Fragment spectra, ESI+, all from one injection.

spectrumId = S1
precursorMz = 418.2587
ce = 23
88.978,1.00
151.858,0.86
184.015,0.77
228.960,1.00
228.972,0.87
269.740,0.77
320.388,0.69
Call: No annotation. Eluted at 1.2 min.

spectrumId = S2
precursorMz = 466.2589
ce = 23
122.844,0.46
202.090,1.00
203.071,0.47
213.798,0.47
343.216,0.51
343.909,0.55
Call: Not annotated. Eluted at 1.2 min.

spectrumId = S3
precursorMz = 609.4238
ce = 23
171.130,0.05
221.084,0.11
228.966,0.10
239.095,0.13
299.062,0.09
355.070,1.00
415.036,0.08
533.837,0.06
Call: Not annotated. Eluted at 1.3 min.

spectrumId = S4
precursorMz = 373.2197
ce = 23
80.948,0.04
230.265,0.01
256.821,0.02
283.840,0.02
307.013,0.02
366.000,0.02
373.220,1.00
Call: No annotation. Eluted at 1.8 min.

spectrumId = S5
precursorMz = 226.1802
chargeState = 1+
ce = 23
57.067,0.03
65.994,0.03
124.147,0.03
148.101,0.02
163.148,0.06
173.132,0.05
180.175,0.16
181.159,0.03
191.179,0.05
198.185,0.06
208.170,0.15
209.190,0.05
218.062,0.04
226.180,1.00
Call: Ion formula C13H24NO2+; adduct and structure open. Confidence 0.97. Eluted at 1.9 min.

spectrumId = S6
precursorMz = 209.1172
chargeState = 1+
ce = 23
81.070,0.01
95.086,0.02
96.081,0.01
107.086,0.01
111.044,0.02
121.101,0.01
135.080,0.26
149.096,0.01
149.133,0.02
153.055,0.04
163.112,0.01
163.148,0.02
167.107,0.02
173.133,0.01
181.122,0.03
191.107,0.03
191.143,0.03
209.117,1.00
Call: Fragments: 191.107 C12H15O2+, 181.122 C11H17O2+, 153.055 C8H9O3+, 135.080 C9H11O+, 111.044 C6H7O2+, 95.086 C7H11+. Ion formula C12H17O3+; adduct and structure open. Confidence 0.99. Eluted at 1.9 min.

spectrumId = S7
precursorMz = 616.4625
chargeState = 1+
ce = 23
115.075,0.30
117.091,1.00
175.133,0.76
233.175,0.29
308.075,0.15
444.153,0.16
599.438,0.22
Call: Fragment formulas: 175.133 C9H19O3+, 117.091 C6H13O2+, 115.075 C6H11O2+. [M+NH4]+ of C30H62O11: PPG (10), CC(O)COC(C)COC(C)COC(C)COC(C)COC(C)COC(C)COC(C)COC(C)COC(C)CO, or an isomer much like it. Likely class: Organooxygen compounds. Confidence 0.92. Eluted at 2.1 min.
Structure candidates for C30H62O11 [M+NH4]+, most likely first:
PPG (10), CC(O)COC(C)COC(C)COC(C)COC(C)COC(C)COC(C)COC(C)COC(C)COC(C)CO 0.46
CC(O)COC(C)COC(C)COC(C)COC(C)COCC(C)OCC(C)OCC(C)OCC(C)OCC(C)O 0.10
other 0.44

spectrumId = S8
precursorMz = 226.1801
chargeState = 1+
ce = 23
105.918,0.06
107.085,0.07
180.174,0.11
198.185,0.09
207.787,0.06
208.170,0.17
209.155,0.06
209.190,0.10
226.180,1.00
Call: Assigned ions: 208.170 C13H22NO+, 198.185 C12H24NO+, 180.174 C12H22N+. Ion formula C13H24NO2+; adduct and structure open. Confidence 0.99. Eluted at 2.1 min.

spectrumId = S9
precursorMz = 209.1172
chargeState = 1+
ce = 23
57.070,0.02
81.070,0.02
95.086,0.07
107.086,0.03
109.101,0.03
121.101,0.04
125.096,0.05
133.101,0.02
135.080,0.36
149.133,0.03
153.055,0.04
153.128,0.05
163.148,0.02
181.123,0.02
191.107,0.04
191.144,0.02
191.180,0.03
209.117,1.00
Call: Assigned ions: 153.128 C10H17O+, 135.080 C9H11O+, 125.096 C8H13O+, 95.086 C7H11+. Ion formula C12H17O3+; adduct and structure open. Confidence 0.99. Eluted at 2.1 min.

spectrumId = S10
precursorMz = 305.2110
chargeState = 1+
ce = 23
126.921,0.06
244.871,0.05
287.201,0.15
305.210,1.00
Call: Ion formula C19H29O3+; adduct and structure open. Confidence 0.94. Eluted at 2.1 min.

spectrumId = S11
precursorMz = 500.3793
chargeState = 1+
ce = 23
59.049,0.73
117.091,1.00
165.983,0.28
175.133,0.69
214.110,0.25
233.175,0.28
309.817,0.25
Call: Fragments: 175.133 C9H19O3+, 117.091 C6H13O2+, 59.049 C3H7O+. C24H50O9, seen as [M+NH4]+; assigned to PPG (8), CC(O)COC(C)COC(C)COC(C)COC(C)COC(C)COC(C)COC(C)CO. Likely class: Organooxygen compounds. Confidence 0.90. Eluted at 2.2 min.
Structure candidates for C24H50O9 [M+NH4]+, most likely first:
PPG (8), CC(O)COC(C)COC(C)COC(C)COC(C)COC(C)COC(C)COC(C)CO 0.90
other 0.10

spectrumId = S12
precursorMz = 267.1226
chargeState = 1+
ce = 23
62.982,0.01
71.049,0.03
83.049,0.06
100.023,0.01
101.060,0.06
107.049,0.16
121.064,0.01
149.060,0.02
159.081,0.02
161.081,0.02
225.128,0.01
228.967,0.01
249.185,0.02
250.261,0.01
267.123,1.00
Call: Fragment formulas: 107.049 C7H7O+, 83.049 C5H7O+. Ion formula C14H19O5+; adduct and structure open. Confidence 0.99. Eluted at 2.2 min.

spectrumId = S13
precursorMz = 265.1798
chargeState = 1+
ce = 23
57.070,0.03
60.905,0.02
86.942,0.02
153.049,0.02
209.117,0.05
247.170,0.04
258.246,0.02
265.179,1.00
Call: Fragments: 247.170 C16H23O2+, 209.117 C12H17O3+, 57.070 C4H9+. Ion formula C16H25O3+; adduct and structure open. Confidence 0.94. Eluted at 2.2 min.
Structure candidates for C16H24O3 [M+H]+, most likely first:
Methyl 3,5-di-tert-butyl-4-hydroxybenzoate, COC(=O)c1cc(C(C)(C)C)c(O)c(C(C)(C)C)c1 0.20
CC(=O)c1c(O)c(C(C)(C)C)cc(C(C)(C)C)c1O 0.07
8-tert-butyl-6-methoxy-2,2-dimethyl-3,4-dihydrochromen-4-ol, COc1cc2c(c(C(C)(C)C)c1)OC(C)(C)CC2O 0.03
other 0.70

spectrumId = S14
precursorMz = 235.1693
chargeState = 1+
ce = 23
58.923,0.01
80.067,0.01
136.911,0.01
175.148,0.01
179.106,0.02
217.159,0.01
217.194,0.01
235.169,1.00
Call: Assigned ions: 217.159 C15H21O+, 179.106 C11H15O2+, 175.148 C13H19+. Ion formula C15H23O2+; adduct and structure open. Confidence 0.96. Eluted at 2.2 min.
Structure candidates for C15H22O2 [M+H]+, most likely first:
Petasol, C=C(C)C1CC2(C)C(=CC1=O)CCC(O)C2C 0.20
other 0.80

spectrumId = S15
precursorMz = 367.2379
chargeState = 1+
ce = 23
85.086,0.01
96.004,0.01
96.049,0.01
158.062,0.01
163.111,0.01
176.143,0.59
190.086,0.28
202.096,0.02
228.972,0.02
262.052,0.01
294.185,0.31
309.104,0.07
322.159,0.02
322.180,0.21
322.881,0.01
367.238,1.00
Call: C23H30N2O2, seen as [M+H]+; assigned to 2-Benzyl-2-dimethylamino-1-(4-morpholinophenyl)-1-butanone, CCC(Cc1ccccc1)(C(=O)c1ccc(N2CCOCC2)cc1)N(C)C. Likely class: Oxazinanes. Confidence 0.92. Eluted at 2.2 min.
Structure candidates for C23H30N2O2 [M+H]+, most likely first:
2-Benzyl-2-dimethylamino-1-(4-morpholinophenyl)-1-butanone, CCC(Cc1ccccc1)(C(=O)c1ccc(N2CCOCC2)cc1)N(C)C 0.92
other 0.08

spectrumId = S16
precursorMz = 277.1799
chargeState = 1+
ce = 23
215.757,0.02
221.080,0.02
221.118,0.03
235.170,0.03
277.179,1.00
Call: Peaks explained: 235.170 C15H23O2+, 221.118 C13H17O3+. Ion formula C17H25O3+; adduct and structure open. Confidence 0.93. Eluted at 2.3 min.

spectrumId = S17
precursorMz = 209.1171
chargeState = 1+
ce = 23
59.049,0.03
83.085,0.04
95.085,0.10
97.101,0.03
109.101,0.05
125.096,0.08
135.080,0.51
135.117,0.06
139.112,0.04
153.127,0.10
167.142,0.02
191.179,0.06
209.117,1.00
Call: Peaks explained: 135.080 C9H11O+, 95.085 C7H11+. Ion formula C12H17O3+; adduct and structure open. Confidence 0.99. Eluted at 2.3 min.

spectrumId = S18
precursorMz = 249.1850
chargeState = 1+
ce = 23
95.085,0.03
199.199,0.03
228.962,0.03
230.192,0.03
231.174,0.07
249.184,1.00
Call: Assigned ions: 231.174 C16H23O+, 95.085 C7H11+. Ion formula C16H25O2+; adduct and structure open. Confidence 0.93. Eluted at 2.4 min.
Structure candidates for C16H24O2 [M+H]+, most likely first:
CC1(C)C2CCC3(C2)C1C(=O)C(C=O)CC3(C)C 0.15
CC1CC2CC1C1C2C2CC1C1(CCOC1O)C2 0.05
2,4,6-tri(propan-2-yl)benzoic acid, CC(C)c1cc(C(C)C)c(C(=O)O)c(C(C)C)c1 0.05
other 0.75

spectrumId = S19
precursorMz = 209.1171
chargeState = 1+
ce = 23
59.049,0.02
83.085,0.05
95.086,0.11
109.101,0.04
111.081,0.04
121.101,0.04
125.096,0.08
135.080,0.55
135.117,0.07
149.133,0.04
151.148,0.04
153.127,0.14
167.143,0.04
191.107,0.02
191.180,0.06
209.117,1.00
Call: Fragment formulas: 153.127 C10H17O+, 135.080 C9H11O+. Ion formula C12H17O3+; adduct and structure open. Confidence 0.99. Eluted at 2.5 min.

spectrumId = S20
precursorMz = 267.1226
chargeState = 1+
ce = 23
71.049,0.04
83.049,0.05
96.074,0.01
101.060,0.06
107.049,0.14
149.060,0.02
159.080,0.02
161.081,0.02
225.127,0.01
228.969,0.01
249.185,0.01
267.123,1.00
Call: Main product ions: 107.049 C7H7O+, 101.060 C5H9O2+, 83.049 C5H7O+. Ion formula C14H19O5+; adduct and structure open. Confidence 0.99. Eluted at 2.5 min.

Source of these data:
Sample origin: Homo sapiens
Mass spectrometer: Thermo Orbitrap Exploris 240
Study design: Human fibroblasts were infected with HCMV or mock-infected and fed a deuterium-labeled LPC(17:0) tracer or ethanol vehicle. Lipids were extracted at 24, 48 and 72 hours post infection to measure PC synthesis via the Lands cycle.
This injection: strain: HFF-hTERT fibroblasts; treatment: mock infection; time: 48 hours post infection; material: cultured fibroblast cells; infection status: Uninfected
Project: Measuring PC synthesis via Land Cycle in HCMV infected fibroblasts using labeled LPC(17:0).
